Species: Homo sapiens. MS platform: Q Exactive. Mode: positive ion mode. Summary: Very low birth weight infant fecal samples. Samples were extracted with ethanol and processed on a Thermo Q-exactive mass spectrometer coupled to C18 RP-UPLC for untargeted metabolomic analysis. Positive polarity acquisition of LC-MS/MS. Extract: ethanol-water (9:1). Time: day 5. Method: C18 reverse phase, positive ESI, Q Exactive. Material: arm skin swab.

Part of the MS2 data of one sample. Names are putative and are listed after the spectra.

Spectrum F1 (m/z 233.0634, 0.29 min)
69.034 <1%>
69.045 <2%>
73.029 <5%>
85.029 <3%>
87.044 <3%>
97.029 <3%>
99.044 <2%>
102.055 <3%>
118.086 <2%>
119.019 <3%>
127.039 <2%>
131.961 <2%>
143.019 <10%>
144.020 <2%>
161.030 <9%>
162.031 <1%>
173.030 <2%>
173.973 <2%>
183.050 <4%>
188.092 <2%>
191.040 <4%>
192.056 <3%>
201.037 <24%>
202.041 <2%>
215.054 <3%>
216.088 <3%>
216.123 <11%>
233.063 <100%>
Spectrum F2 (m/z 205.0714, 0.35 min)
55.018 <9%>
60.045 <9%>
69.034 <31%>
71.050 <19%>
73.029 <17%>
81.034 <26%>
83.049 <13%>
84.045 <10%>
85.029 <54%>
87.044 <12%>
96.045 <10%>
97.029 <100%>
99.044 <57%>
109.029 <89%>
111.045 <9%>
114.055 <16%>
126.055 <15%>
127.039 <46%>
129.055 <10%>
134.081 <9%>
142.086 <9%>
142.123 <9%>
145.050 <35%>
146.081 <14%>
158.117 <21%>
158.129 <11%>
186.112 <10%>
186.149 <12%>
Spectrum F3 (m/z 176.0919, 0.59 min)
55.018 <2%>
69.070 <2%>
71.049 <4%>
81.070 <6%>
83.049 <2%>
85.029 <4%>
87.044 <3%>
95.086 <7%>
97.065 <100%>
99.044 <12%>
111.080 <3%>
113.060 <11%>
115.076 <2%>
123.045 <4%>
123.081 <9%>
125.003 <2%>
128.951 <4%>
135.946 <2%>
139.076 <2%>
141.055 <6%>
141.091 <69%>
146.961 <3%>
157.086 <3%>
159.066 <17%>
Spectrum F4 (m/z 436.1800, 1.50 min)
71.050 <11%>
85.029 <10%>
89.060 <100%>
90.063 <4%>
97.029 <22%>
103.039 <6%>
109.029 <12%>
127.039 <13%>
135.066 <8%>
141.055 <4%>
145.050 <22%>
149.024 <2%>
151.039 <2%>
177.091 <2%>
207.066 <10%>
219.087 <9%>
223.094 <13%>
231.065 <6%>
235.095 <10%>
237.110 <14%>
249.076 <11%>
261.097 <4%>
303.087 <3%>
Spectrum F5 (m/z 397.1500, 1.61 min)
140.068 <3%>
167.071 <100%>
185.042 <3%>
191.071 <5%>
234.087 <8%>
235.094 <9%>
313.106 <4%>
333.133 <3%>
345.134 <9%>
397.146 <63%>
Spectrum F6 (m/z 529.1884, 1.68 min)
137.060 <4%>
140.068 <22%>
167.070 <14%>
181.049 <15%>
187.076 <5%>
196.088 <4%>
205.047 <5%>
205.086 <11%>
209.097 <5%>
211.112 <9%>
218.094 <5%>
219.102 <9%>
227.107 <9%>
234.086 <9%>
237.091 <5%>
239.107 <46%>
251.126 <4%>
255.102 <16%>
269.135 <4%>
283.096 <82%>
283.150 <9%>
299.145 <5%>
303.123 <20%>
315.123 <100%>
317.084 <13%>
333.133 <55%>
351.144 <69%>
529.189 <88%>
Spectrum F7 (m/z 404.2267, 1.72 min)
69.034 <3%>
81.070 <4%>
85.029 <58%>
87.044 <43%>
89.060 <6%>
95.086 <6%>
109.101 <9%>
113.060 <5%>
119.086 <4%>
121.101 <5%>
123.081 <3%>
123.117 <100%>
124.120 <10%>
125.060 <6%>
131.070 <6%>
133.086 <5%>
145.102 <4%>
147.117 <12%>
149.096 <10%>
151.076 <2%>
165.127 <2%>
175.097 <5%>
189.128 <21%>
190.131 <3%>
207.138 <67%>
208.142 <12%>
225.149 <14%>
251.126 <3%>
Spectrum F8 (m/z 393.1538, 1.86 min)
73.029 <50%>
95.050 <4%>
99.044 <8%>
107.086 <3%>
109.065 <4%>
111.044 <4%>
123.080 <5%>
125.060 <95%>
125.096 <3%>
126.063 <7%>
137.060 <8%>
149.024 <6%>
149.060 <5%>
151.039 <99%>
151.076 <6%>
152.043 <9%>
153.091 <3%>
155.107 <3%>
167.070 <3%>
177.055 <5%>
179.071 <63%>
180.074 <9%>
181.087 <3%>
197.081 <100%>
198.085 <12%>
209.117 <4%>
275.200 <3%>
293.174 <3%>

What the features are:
F1 (233.0634): Ion C7H14NaO7+, likely [M+Na]+ of C7H14O7; structure open.
Assigned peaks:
  233.063 = C7H14NaO7+ (precursor)
  215.054 = C7H12NaO6+ (loss of H2O)
  201.037 = C6H10NaO6+ (loss of CH4O)
  183.050 = C5H11O7+ (loss of C2H3Na)
  143.019 = C2H7O7+ (loss of C5H7Na)
  127.039 = C6H7O3+
  99.044 = C5H7O2+
  97.029 = C5H5O2+
  87.044 = C4H7O2+
  85.029 = C4H5O2+
  73.029 = C3H5O2+
  69.034 = C4H5O+
F2 (205.0714): The ion is C8H13O6+.
Assigned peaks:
  145.050 = C6H9O4+ (loss of C2H4O2)
  129.055 = C6H9O3+ (loss of C2H4O3)
  127.039 = C6H7O3+ (loss of C2H6O3)
  111.045 = C6H7O2+ (loss of C2H6O4)
  109.029 = C6H5O2+ (loss of C2H8O4)
  99.044 = C5H7O2+
  97.029 = C5H5O2+
  87.044 = C4H7O2+
  85.029 = C4H5O2+
  83.049 = C5H7O+
  81.034 = C5H5O+
  73.029 = C3H5O2+
  71.050 = C4H7O+
  69.034 = C4H5O+
  55.018 = C3H3O+
F3 (176.0919): The ion is C7H14NO4+.
Assigned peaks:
  159.066 = C7H11O4+ (loss of NH3)
  141.055 = C7H9O3+ (loss of H2O + NH3)
  113.060 = C6H9O2+ (loss of CH5NO2)
  99.044 = C5H7O2+ (loss of C2H7NO2)
  97.065 = C6H9O+ (loss of CH5NO3)
  81.070 = C6H9+ (loss of CH5NO4)
  71.049 = C4H7O+
F4 (436.1800): Ion C18H30NO11+, likely [M+NH4]+ of C18H26O11; structure open.
Assigned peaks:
  261.097 = C11H17O7+
  231.065 = C13H11O4+
  219.087 = C9H15O6+
  207.066 = C11H11O4+
  145.050 = C6H9O4+
  135.066 = C5H11O4+
  127.039 = C6H7O3+
  109.029 = C6H5O2+
  103.039 = C4H7O3+
  97.029 = C5H5O2+
  89.060 = C4H9O2+
  85.029 = C4H5O2+
  71.050 = C4H7O+
F5 (397.1500): Ion C17H26NaO9+, likely [M+Na]+ of C17H26O9; structure open.
Assigned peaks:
  397.146 = C17H26NaO9+ (precursor)
  235.094 = C11H16NaO4+
  191.071 = C11H11O3+
  167.071 = C9H11O3+
F6 (529.1884): Ion C22H34NaO13+, likely [M+Na]+ of C22H34O13; structure open.
Assigned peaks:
  529.189 = C22H34NaO13+ (precursor)
  351.144 = C18H23O7+
  317.084 = C11H18NaO9+
  315.123 = C16H20NaO5+
  299.145 = C13H24NaO6+
  283.150 = C13H24NaO5+
  255.102 = C16H15O3+
  251.126 = C12H20NaO4+
  239.107 = C16H15O2+
  237.091 = C16H13O2+
  227.107 = C15H15O2+
  219.102 = C13H15O3+
  211.112 = C15H15O+
  209.097 = C15H13O+
  205.086 = C12H13O3+
  205.047 = C9H10NaO4+
  187.076 = C12H11O2+
  181.049 = C9H9O4+
  167.070 = C9H11O3+
F7 (404.2267): Ion C19H34NO8+, likely [M+NH4]+ of C19H30O8; structure open.
Structure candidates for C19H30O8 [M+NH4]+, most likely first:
  CC(=O)C=C(O)C1=C(C)CC(OC2OC(CO)C(O)C(O)C2O)CC1(C)C, p=23%
  CC(=O)C=CC12OC1(C)CC(OC1OC(CO)C(O)C(O)C1O)CC2(C)C, p=8%
  Sonchuionoside C, CC(=O)C=CC1=C(C)C(O)C(OC2OC(CO)C(O)C(O)C2O)CC1(C)C, p=6%
  Citroside A, CC(=O)C=C=C1C(C)(C)CC(O)CC1(C)OC1OC(CO)C(O)C(O)C1O, p=4%
  other, p=59%
Assigned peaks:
  225.149 = C13H21O3+
  207.138 = C13H19O2+
  189.128 = C13H17O+
  175.097 = C8H15O4+
  149.096 = C10H13O+
  147.117 = C11H15+
  145.102 = C11H13+
  133.086 = C6H13O3+
  131.070 = C6H11O3+
  125.060 = C7H9O2+
  123.117 = C9H15+
  121.101 = C9H13+
  113.060 = C6H9O2+
  109.101 = C8H13+
  95.086 = C7H11+
  89.060 = C4H9O2+
  87.044 = C4H7O2+
  85.029 = C4H5O2+
  81.070 = C6H9+
F8 (393.1538): The ion is C20H25O8+.
Assigned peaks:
  197.081 = C10H13O4+
  179.071 = C10H11O3+
  177.055 = C10H9O3+
  151.076 = C9H11O2+
  151.039 = C8H7O3+
  149.060 = C9H9O2+
  149.024 = C8H5O3+
  137.060 = C8H9O2+
  125.060 = C7H9O2+
  99.044 = C5H7O2+
  73.029 = C3H5O2+
